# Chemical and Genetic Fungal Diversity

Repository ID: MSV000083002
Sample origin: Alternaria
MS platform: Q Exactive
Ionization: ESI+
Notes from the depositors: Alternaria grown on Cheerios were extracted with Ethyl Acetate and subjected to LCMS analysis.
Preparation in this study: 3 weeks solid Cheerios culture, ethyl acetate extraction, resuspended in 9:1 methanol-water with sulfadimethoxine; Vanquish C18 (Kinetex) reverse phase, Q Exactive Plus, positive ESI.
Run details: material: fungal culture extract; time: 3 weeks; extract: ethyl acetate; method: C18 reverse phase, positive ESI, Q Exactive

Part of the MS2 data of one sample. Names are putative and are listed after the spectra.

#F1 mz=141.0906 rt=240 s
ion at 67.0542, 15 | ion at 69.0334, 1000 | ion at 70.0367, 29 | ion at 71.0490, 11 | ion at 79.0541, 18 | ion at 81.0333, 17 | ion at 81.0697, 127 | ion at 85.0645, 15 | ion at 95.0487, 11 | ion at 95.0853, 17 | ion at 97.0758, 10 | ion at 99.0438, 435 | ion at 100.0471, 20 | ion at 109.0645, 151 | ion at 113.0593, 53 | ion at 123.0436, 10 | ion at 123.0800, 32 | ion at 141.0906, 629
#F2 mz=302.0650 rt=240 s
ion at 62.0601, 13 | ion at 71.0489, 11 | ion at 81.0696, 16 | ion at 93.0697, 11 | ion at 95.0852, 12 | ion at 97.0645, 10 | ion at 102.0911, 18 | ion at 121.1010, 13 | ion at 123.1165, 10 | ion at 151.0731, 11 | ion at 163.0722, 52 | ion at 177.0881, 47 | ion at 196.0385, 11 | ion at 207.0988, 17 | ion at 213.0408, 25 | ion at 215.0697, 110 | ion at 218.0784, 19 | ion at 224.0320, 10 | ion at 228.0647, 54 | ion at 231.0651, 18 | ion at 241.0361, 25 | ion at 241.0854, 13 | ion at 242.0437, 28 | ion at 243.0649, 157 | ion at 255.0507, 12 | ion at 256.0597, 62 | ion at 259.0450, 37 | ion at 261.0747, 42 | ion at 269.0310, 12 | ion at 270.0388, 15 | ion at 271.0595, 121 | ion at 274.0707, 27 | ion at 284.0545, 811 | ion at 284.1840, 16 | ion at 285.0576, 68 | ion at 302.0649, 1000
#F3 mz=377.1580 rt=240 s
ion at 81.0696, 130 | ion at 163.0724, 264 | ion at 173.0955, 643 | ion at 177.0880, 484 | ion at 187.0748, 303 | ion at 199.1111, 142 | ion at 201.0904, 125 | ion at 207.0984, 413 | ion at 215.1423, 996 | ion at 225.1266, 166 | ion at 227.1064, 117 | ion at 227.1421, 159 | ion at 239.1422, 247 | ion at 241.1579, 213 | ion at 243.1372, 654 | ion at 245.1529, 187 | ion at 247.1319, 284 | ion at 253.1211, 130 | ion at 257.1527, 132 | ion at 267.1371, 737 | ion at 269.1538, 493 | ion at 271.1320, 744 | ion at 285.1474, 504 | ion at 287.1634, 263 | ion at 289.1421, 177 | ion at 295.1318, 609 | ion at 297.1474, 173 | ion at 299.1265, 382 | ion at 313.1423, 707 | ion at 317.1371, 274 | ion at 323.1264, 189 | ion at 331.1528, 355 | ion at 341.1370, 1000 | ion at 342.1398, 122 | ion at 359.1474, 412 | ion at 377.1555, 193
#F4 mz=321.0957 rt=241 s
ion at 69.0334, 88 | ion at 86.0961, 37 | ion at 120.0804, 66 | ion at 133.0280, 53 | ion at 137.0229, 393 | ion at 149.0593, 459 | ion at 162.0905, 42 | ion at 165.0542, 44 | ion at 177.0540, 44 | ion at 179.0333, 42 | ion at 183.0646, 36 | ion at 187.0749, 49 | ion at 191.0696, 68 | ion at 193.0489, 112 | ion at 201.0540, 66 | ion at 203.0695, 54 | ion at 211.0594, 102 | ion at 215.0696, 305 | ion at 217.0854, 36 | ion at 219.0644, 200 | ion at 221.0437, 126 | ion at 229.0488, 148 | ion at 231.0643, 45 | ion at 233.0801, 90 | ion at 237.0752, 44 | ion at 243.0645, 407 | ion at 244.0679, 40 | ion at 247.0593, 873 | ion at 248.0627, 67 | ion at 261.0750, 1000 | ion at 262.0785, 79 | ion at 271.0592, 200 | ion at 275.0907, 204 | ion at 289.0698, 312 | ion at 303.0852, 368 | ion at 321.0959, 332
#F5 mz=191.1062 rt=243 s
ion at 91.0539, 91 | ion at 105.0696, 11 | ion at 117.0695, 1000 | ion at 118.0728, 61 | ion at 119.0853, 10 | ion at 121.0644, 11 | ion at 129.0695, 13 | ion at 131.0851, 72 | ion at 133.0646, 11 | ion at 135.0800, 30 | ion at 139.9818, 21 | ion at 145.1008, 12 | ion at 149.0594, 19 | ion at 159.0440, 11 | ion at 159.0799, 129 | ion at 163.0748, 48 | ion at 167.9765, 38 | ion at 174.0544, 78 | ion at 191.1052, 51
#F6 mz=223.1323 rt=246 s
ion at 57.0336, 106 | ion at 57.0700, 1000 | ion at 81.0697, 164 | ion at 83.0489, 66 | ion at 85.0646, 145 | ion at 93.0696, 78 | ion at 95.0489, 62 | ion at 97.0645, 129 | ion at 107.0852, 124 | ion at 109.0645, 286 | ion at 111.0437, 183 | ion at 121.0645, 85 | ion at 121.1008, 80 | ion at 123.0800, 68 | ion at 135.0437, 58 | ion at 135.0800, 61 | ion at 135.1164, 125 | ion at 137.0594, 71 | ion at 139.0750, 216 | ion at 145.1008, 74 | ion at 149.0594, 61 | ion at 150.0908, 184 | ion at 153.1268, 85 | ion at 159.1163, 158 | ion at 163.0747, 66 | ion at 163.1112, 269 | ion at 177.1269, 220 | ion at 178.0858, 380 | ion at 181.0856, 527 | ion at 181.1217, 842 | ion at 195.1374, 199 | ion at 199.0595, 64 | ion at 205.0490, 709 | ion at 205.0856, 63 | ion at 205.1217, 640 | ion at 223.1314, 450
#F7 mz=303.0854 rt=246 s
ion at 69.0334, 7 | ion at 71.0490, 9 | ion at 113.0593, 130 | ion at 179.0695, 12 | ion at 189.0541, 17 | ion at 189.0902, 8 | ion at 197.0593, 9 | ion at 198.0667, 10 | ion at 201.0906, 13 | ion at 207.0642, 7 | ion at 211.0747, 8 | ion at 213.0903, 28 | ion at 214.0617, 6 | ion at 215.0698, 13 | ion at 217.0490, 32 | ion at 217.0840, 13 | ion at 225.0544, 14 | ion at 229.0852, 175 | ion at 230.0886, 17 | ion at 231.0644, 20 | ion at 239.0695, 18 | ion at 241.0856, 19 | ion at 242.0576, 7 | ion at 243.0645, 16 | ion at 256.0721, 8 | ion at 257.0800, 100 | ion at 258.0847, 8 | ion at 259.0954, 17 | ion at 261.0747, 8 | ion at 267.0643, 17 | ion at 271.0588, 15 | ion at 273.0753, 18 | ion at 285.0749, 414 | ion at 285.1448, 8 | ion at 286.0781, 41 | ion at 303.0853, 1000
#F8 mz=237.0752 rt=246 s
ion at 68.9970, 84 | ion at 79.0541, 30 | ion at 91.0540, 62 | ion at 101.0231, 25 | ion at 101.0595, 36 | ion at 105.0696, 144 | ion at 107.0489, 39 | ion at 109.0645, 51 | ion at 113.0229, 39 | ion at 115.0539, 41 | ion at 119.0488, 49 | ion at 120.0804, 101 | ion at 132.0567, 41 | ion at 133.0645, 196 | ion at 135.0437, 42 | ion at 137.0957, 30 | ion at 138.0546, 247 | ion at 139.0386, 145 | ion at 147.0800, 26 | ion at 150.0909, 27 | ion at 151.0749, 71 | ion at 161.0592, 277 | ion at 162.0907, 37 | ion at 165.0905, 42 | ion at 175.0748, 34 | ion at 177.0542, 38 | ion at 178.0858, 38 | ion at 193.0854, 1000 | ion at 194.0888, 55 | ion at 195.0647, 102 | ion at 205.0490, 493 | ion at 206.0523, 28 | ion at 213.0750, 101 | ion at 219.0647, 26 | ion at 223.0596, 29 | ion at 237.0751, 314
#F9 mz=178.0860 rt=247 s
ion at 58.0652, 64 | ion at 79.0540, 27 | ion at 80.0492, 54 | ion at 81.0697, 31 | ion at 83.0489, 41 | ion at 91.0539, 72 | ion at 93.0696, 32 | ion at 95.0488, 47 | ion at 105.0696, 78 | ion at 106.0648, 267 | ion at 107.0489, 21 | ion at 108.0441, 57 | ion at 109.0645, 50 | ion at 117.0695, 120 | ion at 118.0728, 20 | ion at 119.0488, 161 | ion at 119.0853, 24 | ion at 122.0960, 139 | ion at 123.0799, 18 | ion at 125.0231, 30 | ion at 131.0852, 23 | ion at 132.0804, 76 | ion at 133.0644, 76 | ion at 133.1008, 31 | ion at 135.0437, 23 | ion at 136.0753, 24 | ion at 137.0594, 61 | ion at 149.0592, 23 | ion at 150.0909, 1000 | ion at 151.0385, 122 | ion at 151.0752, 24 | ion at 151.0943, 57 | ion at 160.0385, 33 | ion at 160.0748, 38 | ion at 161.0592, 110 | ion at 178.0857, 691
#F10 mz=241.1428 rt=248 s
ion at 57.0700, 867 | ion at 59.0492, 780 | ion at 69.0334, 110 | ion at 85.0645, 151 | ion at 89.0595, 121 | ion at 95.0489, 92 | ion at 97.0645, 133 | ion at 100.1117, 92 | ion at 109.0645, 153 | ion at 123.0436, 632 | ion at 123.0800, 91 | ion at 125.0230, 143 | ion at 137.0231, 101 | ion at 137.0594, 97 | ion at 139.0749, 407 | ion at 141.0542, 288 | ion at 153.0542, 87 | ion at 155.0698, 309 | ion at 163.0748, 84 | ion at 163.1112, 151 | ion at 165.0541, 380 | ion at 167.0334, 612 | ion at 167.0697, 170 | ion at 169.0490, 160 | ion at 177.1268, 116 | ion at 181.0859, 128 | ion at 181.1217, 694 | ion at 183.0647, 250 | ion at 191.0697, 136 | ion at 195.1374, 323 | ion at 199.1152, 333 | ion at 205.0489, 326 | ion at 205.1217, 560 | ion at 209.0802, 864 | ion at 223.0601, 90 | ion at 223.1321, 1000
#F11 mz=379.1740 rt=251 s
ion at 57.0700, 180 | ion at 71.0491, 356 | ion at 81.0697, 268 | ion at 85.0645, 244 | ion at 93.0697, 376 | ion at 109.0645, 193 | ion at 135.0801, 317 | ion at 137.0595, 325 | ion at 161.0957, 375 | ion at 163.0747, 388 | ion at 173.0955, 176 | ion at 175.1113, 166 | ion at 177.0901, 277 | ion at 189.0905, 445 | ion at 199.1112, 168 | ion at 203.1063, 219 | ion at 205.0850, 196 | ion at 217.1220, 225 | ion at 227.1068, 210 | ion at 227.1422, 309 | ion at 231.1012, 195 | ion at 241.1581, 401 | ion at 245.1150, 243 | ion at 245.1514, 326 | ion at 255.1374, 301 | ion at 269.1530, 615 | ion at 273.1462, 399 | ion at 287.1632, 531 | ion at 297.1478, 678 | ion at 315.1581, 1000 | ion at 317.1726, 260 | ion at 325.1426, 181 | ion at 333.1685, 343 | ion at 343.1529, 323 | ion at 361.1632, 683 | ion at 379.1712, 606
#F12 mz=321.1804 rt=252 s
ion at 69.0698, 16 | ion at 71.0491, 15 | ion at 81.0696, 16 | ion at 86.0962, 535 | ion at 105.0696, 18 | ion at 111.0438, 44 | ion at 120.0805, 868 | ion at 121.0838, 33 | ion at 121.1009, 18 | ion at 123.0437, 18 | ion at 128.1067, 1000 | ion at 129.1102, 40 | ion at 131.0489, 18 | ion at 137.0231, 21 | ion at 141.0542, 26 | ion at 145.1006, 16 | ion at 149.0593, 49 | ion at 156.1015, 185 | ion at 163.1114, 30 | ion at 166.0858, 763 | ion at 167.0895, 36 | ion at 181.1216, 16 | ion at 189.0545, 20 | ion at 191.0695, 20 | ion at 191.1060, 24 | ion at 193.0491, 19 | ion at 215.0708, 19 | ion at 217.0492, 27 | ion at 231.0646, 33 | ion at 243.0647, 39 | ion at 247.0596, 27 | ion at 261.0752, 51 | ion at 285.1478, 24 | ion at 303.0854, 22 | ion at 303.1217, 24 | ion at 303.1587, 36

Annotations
F1 (141.0906): Composition C8H13O2+; not identified further.
Assigned peaks: 69.0334 C4H5O+ loss of C4H8O; 81.0697 C6H9+ loss of C2H4O2; 99.0438 C5H7O2+ loss of C3H6; 109.0645 C7H9O+ loss of CH4O; 113.0593 C6H9O2+ loss of C2H4; 141.0906 C8H13O2+ (precursor)
F2 (302.0650): C15H12NO6+; most likely C15H11NO6 as [M+H]+. No structure assigned.
Assigned peaks: 215.0697 C13H11O3+ loss of C2HNO3; 228.0647 C13H10NO3+ loss of C2H2O3; 243.0649 C14H11O4+ loss of CHNO2; 256.0597 C14H10NO4+ loss of CH2O2; 284.0545 C15H10NO5+ loss of H2O; 302.0649 C15H12NO6+ (precursor)
F3 (377.1580): Composition C20H25O7+; not identified further.
Assigned peaks: 81.0696 C6H9+; 173.0955 C12H13O+; 187.0748 C12H11O2+ loss of C8H14O5; 199.1111 C14H15O+ loss of C6H10O6; 201.0904 C13H13O2+ loss of C7H12O5; 215.1423 C15H19O+ loss of C5H6O6; 225.1266 C16H17O+ loss of C4H8O6; 227.1064 C15H15O2+ loss of C5H10O5; 227.1421 C16H19O+ loss of C4H6O6; 239.1422 C17H19O+ loss of C3H6O6; 241.1579 C17H21O+ loss of C3H4O6; 243.1372 C16H19O2+ loss of C4H6O5; 245.1529 C16H21O2+ loss of C4H4O5; 247.1319 C15H19O3+ loss of C5H6O4; 253.1211 C17H17O2+ loss of C3H8O5; 257.1527 C17H21O2+ loss of C3H4O5; 267.1371 C18H19O2+ loss of C2H6O5; 269.1538 C18H21O2+ loss of C2H4O5; 271.1320 C17H19O3+ loss of C3H6O4; 285.1474 C18H21O3+ loss of C2H4O4; 287.1634 C18H23O3+ loss of C2H2O4; 289.1421 C17H21O4+ loss of C3H4O3; 295.1318 C19H19O3+ loss of CH6O4; 297.1474 C19H21O3+ loss of CH4O4; 299.1265 C18H19O4+ loss of C2H6O3; 313.1423 C19H21O4+ loss of CH2O2 + H2O; 317.1371 C18H21O5+ loss of C2H4O2; 323.1264 C20H19O4+ loss of 3 H2O; 331.1528 C19H23O5+ loss of CH2O2; 341.1370 C20H21O5+ loss of 2 H2O; 359.1474 C20H23O6+ loss of H2O; 377.1555 C20H25O7+ (precursor)
F4 (321.0957): Composition C16H17O7+; not identified further.
Assigned peaks: 69.0334 C4H5O+; 133.0280 C8H5O2+ loss of C8H12O5; 137.0229 C7H5O3+ loss of C9H12O4; 149.0593 C9H9O2+ loss of C7H8O5; 165.0542 C9H9O3+ loss of C7H8O4; 177.0540 C10H9O3+ loss of C6H8O4; 179.0333 C9H7O4+ loss of C7H10O3; 187.0749 C12H11O2+ loss of C4H6O5; 191.0696 C11H11O3+ loss of C5H6O4; 193.0489 C10H9O4+ loss of C6H8O3; 201.0540 C12H9O3+ loss of C4H8O4; 203.0695 C12H11O3+ loss of C4H6O4; 211.0594 C10H11O5+ loss of C6H6O2; 215.0696 C13H11O3+ loss of C3H6O4; 219.0644 C12H11O4+ loss of C4H6O3; 221.0437 C11H9O5+ loss of C5H8O2; 229.0488 C13H9O4+ loss of C3H8O3; 231.0643 C13H11O4+ loss of C3H6O3; 233.0801 C13H13O4+ loss of C3H4O3; 237.0752 C12H13O5+ loss of C4H4O2; 243.0645 C14H11O4+ loss of C2H6O3; 247.0593 C13H11O5+ loss of C3H6O2; 261.0750 C14H13O5+ loss of C2H4O2; 271.0592 C15H11O5+ loss of CH6O2; 275.0907 C15H15O5+ loss of CH2O2; 289.0698 C15H13O6+ loss of CH4O; 303.0852 C16H15O6+ loss of H2O; 321.0959 C16H17O7+ (precursor)
F5 (191.1062): Composition C12H15O2+; not identified further.
Assigned peaks: 91.0539 C7H7+ loss of C5H8O2; 117.0695 C9H9+ loss of C3H6O2; 131.0851 C10H11+ loss of C2H4O2; 159.0799 C11H11O+ loss of CH4O; 163.0748 C10H11O2+ loss of C2H4; 191.1052 C12H15O2+ (precursor)
F6 (223.1323): Composition C13H19O3+; not identified further.
Assigned peaks: 57.0336 C3H5O+ loss of C10H14O2; 57.0700 C4H9+ loss of C9H10O3; 81.0697 C6H9+ loss of C7H10O3; 83.0489 C5H7O+ loss of C8H12O2; 85.0646 C5H9O+ loss of C8H10O2; 93.0696 C7H9+ loss of C6H10O3; 95.0489 C6H7O+ loss of C7H12O2; 97.0645 C6H9O+ loss of C7H10O2; 107.0852 C8H11+ loss of C5H8O3; 109.0645 C7H9O+ loss of C6H10O2; 111.0437 C6H7O2+ loss of C7H12O; 121.0645 C8H9O+ loss of C5H10O2; 121.1008 C9H13+ loss of C4H6O3; 123.0800 C8H11O+ loss of C5H8O2; 135.0437 C8H7O2+ loss of C5H12O; 135.0800 C9H11O+ loss of C4H8O2; 135.1164 C10H15+ loss of C3H4O3; 137.0594 C8H9O2+ loss of C5H10O; 139.0750 C8H11O2+ loss of C5H8O; 145.1008 C11H13+ loss of C2H6O3; 149.0594 C9H9O2+ loss of C4H10O; 153.1268 C10H17O+ loss of C3H2O2; 159.1163 C12H15+ loss of CH2O2 + H2O; 163.0747 C10H11O2+ loss of C3H8O; 163.1112 C11H15O+ loss of C2H4O2; 177.1269 C12H17O+ loss of CH2O2; 181.0856 C10H13O3+ loss of C3H6; 181.1217 C11H17O2+ loss of C2H2O; 195.1374 C12H19O2+ loss of CO; 205.1217 C13H17O2+ loss of H2O; 223.1314 C13H19O3+ (precursor)
F7 (303.0854): C16H15O6+; most likely C16H14O6 as [M+H]+. No structure assigned.
Assigned peaks: 113.0593 C6H9O2+ loss of C10H6O4; 189.0541 C11H9O3+ loss of C5H6O3; 213.0903 C14H13O2+ loss of C2H2O4; 217.0490 C12H9O4+ loss of C4H6O2; 229.0852 C14H13O3+ loss of C2H2O3; 231.0644 C13H11O4+ loss of C3H4O2; 239.0695 C15H11O3+ loss of CH2O2 + H2O; 241.0856 C15H13O3+ loss of CH2O3; 257.0800 C15H13O4+ loss of CH2O2; 259.0954 C15H15O4+ loss of CO2; 267.0643 C16H11O4+ loss of 2 H2O; 273.0753 C15H13O5+ loss of CH2O; 285.0749 C16H13O5+ loss of H2O; 303.0853 C16H15O6+ (precursor)
F8 (237.0752): Level 4: C12H13O5+.
Assigned peaks: 68.9970 C3HO2+ loss of C9H12O3; 91.0540 C7H7+ loss of C5H6O5; 105.0696 C8H9+ loss of C4H4O5; 109.0645 C7H9O+ loss of C5H4O4; 115.0539 C9H7+ loss of C3H6O5; 119.0488 C8H7O+ loss of C4H6O4; 133.0645 C9H9O+ loss of C3H4O4; 135.0437 C8H7O2+ loss of C4H6O3; 139.0386 C7H7O3+ loss of C5H6O2; 151.0749 C9H11O2+ loss of C3H2O3; 161.0592 C10H9O2+ loss of C2H4O3; 165.0905 C10H13O2+ loss of C2O3; 193.0854 C11H13O3+ loss of CO2; 195.0647 C10H11O4+ loss of C2H2O; 205.0490 C11H9O4+ loss of CH4O; 237.0751 C12H13O5+ (precursor)
F9 (178.0860): Composition C10H12NO2+; not identified further.
Assigned peaks: 58.0652 C3H8N+ loss of C7H4O2; 80.0492 C5H6N+ loss of C5H6O2; 83.0489 C5H7O+ loss of C5H5NO; 91.0539 C7H7+ loss of C3H5NO2; 95.0488 C6H7O+ loss of C4H5NO; 105.0696 C8H9+ loss of C2H3NO2; 106.0648 C7H8N+ loss of C3H4O2; 108.0441 C6H6NO+ loss of C4H6O; 109.0645 C7H9O+ loss of C3H3NO; 117.0695 C9H9+ loss of CH3NO2; 119.0488 C8H7O+ loss of C2H5NO; 122.0960 C8H12N+ loss of C2O2; 132.0804 C9H10N+ loss of CH2O2; 133.0644 C9H9O+ loss of CH3NO; 137.0594 C8H9O2+ loss of C2H3N; 150.0909 C9H12NO+ loss of CO; 161.0592 C10H9O2+ loss of NH3; 178.0857 C10H12NO2+ (precursor)
F10 (241.1428): C13H21O4+; most likely C13H20O4 as [M+H]+. No structure assigned.
Assigned peaks: 57.0700 C4H9+ loss of C9H12O4; 59.0492 C3H7O+ loss of C10H14O3; 69.0334 C4H5O+ loss of C9H16O3; 85.0645 C5H9O+ loss of C8H12O3; 89.0595 C4H9O2+ loss of C9H12O2; 95.0489 C6H7O+ loss of C7H14O3; 97.0645 C6H9O+ loss of C7H12O3; 109.0645 C7H9O+ loss of C6H12O3; 123.0436 C7H7O2+ loss of C6H14O2; 123.0800 C8H11O+ loss of C5H10O3; 125.0230 C6H5O3+ loss of C7H16O; 137.0594 C8H9O2+ loss of C5H12O2; 139.0749 C8H11O2+ loss of C5H10O2; 141.0542 C7H9O3+ loss of C6H12O; 153.0542 C8H9O3+ loss of C5H12O; 155.0698 C8H11O3+ loss of C5H10O; 163.0748 C10H11O2+ loss of C3H10O2; 163.1112 C11H15O+ loss of C2H6O3; 167.0697 C9H11O3+ loss of C4H10O; 169.0490 C8H9O4+ loss of C5H12; 177.1268 C12H17O+ loss of CH2O2 + H2O; 181.0859 C10H13O3+ loss of C3H8O; 181.1217 C11H17O2+ loss of C2H4O2; 183.0647 C9H11O4+ loss of C4H10; 195.1374 C12H19O2+ loss of CH2O2; 205.1217 C13H17O2+ loss of 2 H2O; 223.1321 C13H19O3+ loss of H2O
F11 (379.1740): Unassigned.
F12 (321.1804): C17H25N2O4+; most likely C17H24N2O4 as [M+H]+. No structure assigned. Class: Carboxylic acids and derivatives.
Possible structures for C17H24N2O4 [M+H]+ (probability): CC(=O)NC(CC(C)C)C(=O)NC(Cc1ccccc1)C(=O)O: 20%; CCC(C)C(NC(C)=O)C(=O)NC(Cc1ccccc1)C(=O)O (in silico): 16%; not listed: 64%
Assigned peaks: 86.0962 C5H12N+; 111.0438 C6H7O2+; 120.0805 C8H10N+; 128.1067 C7H14NO+ loss of C10H11NO3; 149.0593 C9H9O2+ loss of C8H16N2O2; 156.1015 C8H14NO2+ loss of C9H11NO2; 166.0858 C9H12NO2+ loss of C8H13NO2
